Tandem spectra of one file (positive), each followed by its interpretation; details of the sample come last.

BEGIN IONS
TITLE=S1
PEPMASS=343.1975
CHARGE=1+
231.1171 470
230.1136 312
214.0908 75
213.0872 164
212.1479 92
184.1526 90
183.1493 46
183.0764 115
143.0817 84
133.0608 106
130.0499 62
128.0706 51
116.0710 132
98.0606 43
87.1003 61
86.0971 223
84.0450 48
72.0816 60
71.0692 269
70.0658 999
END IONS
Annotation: Likely formula C15H26N4O5 ([M+H]+, ion C15H27N4O5+). (p = 0.99). Retention 4.7 min.

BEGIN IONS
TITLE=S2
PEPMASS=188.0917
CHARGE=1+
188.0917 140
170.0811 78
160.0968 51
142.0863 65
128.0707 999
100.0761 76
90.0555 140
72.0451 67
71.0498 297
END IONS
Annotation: Main product ions: 170.0811 C8H12NO3+, 128.0707 C6H10NO2+, 100.0761 C5H10NO+, 90.0555 C3H8NO2+, 72.0451 C3H6NO+, 71.0498 C4H7O+. Likely formula C8H13NO4 ([M+H]+, ion C8H14NO4+). (p = 0.75). Retention 4.9 min.

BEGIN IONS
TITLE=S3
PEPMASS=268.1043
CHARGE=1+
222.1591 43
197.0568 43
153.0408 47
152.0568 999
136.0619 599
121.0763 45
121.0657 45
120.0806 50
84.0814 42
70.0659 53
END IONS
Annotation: Fragment formulas: 152.0568 C5H6N5O+, 136.0619 C5H6N5+, 70.0659 C4H8N+. Likely formula C10H13N5O4 ([M+H]+, ion C10H14N5O4+). Class: Purine nucleosides. (p = 0.96). Retention 4.8 min.
Structure candidates for C10H13N5O4 [M+H]+, most likely first: 2'-Deoxyguanosine, N=c1nc(O)c2ncn(C3CC(O)C(CO)O3)c2[nH]1 (20%); O=c1[nH]c(NC2CC(O)C(CO)O2)nc2nc[nH]c12 (4%); none of these (76%)

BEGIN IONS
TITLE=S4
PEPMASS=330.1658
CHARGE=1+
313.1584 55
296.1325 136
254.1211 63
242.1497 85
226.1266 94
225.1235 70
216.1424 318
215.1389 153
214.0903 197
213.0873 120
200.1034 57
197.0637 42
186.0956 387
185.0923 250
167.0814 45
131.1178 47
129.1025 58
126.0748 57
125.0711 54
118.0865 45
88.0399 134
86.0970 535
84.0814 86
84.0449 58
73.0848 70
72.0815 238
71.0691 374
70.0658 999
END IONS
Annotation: Assigned ions: 185.0923 C8H13N2O3+, 86.0970 C5H12N+, 70.0658 C4H8N+. Likely formula C14H23N3O6 ([M+H]+, ion C14H24N3O6+). (p = 0.99). Retention 4.4 min.

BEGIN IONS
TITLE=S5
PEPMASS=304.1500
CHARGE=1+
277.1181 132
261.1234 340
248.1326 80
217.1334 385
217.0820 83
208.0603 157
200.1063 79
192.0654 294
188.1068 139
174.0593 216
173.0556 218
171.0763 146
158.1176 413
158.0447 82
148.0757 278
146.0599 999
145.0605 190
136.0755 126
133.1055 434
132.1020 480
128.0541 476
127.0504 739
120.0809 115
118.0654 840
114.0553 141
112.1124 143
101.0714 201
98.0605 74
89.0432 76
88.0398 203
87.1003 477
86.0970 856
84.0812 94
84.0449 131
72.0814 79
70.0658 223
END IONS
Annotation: Fragments: 146.0599 C9H8NO+, 86.0970 C5H12N+. Likely formula C12H21N3O6 ([M+H]+, ion C12H22N3O6+). (p = 0.98). Retention 4.2 min.

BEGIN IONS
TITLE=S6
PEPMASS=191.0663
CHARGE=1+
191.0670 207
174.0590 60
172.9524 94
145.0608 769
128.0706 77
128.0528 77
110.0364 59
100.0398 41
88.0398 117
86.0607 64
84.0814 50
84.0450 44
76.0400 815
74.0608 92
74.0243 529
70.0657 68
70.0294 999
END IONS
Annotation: Main product ions: 145.0608 C5H9N2O3+, 76.0400 C2H6NO2+, 74.0243 C2H4NO2+, 70.0294 C3H4NO+. Composition C6H11N2O5+; not identified further. May be an in-source fragment. (p = 1.00). Retention 4.6 min.

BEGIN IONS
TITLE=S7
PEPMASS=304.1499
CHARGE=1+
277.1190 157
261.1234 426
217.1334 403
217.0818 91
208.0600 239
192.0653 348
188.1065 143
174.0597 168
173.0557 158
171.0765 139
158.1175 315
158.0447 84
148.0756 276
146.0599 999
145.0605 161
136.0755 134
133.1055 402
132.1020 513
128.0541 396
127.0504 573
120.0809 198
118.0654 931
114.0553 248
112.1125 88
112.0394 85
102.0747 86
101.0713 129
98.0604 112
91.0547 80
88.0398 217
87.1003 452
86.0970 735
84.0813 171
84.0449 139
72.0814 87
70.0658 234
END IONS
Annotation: Peaks explained: 146.0599 C9H8NO+, 118.0654 C8H8N+, 86.0970 C5H12N+. Likely formula C12H21N3O6 ([M+H]+, ion C12H22N3O6+). (p = 0.98). Retention 4.3 min.

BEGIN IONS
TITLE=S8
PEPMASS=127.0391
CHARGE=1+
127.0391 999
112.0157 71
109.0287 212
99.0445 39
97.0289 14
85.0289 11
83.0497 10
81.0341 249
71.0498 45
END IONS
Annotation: Fragments: 109.0287 C6H5O2+, 81.0341 C5H5O+. Composition C6H7O3+; not identified further. (p = 1.00). Retention 4.7 min.

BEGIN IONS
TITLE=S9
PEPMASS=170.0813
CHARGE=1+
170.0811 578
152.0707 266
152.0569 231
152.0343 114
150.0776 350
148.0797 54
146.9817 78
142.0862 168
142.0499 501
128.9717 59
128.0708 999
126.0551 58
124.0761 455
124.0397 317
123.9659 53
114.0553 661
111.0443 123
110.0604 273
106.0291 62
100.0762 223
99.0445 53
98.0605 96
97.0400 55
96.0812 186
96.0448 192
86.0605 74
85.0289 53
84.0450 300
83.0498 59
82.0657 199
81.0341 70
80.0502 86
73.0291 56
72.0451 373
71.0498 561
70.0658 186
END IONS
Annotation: Peaks explained: 142.0499 C6H8NO3+, 128.0708 C6H10NO2+, 114.0553 C5H8NO2+, 71.0498 C4H7O+. Composition C8H12NO3+; not identified further. (p = 0.99). Retention 4.3 min.

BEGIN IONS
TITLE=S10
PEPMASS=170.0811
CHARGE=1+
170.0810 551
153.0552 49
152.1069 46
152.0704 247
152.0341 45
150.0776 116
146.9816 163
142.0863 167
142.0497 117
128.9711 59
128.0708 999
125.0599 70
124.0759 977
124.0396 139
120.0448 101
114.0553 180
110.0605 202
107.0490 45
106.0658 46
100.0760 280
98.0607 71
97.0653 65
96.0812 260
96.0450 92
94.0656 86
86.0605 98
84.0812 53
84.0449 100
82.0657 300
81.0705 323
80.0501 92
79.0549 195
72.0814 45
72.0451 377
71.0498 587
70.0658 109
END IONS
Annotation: Assigned ions: 128.0708 C6H10NO2+, 124.0759 C7H10NO+. Composition C8H12NO3+; not identified further. (p = 1.00). Retention 4.7 min.

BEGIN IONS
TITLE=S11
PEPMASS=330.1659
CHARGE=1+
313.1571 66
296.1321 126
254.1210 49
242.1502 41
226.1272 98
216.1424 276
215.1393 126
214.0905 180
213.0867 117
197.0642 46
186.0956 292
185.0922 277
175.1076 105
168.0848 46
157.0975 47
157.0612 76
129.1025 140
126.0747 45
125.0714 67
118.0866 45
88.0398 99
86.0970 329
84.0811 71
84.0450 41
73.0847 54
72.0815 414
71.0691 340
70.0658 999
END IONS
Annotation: Assigned ions: 86.0970 C5H12N+, 72.0815 C4H10N+, 70.0658 C4H8N+. Likely formula C14H23N3O6 ([M+H]+, ion C14H24N3O6+). (p = 0.99). Retention 4.5 min.

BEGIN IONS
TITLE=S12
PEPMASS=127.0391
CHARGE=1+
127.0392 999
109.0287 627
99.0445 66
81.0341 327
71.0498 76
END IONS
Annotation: Fragments: 109.0287 C6H5O2+, 81.0341 C5H5O+. Composition C6H7O3+; not identified further. (p = 1.00). Retention 4.3 min.

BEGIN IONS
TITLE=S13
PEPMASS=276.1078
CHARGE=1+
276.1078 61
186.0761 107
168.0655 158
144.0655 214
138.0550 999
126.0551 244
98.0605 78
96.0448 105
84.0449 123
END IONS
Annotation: Fragments: 144.0655 C6H10NO3+, 138.0550 C7H8NO2+, 126.0551 C6H8NO2+. Composition C11H18NO7+; not identified further. Class: Organooxygen compounds. (p = 1.00). Retention 4.2 min.

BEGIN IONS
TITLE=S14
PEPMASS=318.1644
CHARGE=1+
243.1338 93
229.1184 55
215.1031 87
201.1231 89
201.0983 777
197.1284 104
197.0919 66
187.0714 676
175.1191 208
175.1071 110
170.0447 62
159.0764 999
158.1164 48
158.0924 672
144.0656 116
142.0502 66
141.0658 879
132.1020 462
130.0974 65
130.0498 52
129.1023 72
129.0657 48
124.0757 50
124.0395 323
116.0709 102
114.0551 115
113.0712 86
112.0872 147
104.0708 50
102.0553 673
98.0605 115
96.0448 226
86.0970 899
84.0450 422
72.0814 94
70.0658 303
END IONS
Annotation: Assigned ions: 187.0714 C7H11N2O4+, 159.0764 C6H11N2O3+, 141.0658 C6H9N2O2+, 86.0970 C5H12N+. Likely formula C13H23N3O6 ([M+H]+, ion C13H24N3O6+). (p = 0.94). Retention 4.9 min.
Structure candidates for C13H23N3O6 [M+H]+, most likely first: Glu-Gly-Ile, CCC(C)C(NC(=O)CNC(=O)C(N)CCC(=O)O)C(=O)O (9%); Glu-Gly-Leu, CC(C)CC(NC(=O)CNC(=O)C(N)CCC(=O)O)C(=O)O (4%); Gly-Glu-Ile, CCC(C)C(NC(=O)C(CCC(=O)O)NC(=O)CN)C(=O)O (4%); Gly-Glu-Leu, CC(C)CC(NC(=O)C(CCC(=O)O)NC(=O)CN)C(=O)O (3%); none of these (80%)

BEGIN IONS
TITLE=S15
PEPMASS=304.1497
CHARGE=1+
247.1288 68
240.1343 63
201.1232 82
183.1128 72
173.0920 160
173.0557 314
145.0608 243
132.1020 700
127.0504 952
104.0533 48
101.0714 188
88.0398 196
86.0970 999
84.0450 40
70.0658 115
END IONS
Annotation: Peaks explained: 173.0557 C6H9N2O4+, 132.1020 C6H14NO2+, 127.0504 C5H7N2O2+, 86.0970 C5H12N+. Likely formula C12H21N3O6 ([M+H]+, ion C12H22N3O6+). (p = 0.98). Retention 4.1 min.
Structure candidates for C12H21N3O6 [M+H]+, most likely first: Gly-Asp-Leu, CC(C)CC(NC(=O)C(CC(=O)O)NC(=O)CN)C(=O)O (11%); Gly-Asp-Ile, CCC(C)C(NC(=O)C(CC(=O)O)NC(=O)CN)C(=O)O (11%); none of these (78%)

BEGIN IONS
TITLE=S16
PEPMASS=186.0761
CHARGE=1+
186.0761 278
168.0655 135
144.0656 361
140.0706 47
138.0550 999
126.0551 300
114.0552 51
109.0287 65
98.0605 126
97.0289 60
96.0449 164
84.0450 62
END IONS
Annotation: Assigned ions: 168.0655 C8H10NO3+, 144.0656 C6H10NO3+, 138.0550 C7H8NO2+, 126.0551 C6H8NO2+, 98.0605 C5H8NO+, 96.0449 C5H6NO+. Composition C8H12NO4+; not identified further. Class: Organooxygen compounds. (p = 1.00). Retention 4.4 min.

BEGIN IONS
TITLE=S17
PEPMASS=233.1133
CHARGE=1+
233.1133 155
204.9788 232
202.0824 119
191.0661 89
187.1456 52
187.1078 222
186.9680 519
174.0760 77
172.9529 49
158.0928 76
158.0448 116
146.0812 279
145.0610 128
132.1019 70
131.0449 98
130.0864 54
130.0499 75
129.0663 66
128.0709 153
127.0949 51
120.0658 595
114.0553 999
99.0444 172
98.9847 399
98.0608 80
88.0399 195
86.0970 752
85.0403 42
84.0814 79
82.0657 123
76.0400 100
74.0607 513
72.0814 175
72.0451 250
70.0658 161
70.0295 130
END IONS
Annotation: Fragments: 120.0658 C4H10NO3+, 114.0553 C5H8NO2+, 86.0970 C5H12N+. Likely formula C9H16N2O5 ([M+H]+, ion C9H17N2O5+). (p = 0.95). Retention 4.8 min.
Structure candidates for C9H16N2O5 [M+H]+, most likely first: 2-(3-acetamidopropanoylamino)-3-hydroxybutanoic acid, CC(=O)NCCC(=O)NC(C(=O)O)C(C)O (40%); none of these (60%)

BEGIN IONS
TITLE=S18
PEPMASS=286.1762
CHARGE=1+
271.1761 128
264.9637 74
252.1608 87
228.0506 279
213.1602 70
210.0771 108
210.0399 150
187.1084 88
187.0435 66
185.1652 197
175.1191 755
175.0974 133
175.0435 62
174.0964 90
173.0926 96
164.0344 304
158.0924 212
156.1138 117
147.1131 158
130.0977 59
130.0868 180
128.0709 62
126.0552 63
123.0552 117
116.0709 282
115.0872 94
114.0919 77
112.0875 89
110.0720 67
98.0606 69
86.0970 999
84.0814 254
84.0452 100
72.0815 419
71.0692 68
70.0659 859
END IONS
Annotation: Fragment formulas: 86.0970 C5H12N+, 70.0659 C4H8N+. Likely formula C13H23N3O4 ([M+H]+, ion C13H24N3O4+). (p = 0.94). Retention 4.4 min.

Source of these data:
Species: Streptomyces clavuligerus
Mass spectrometer: Q Exactive
Genotype: nocE overexpression
Extract: methanol
Dataset: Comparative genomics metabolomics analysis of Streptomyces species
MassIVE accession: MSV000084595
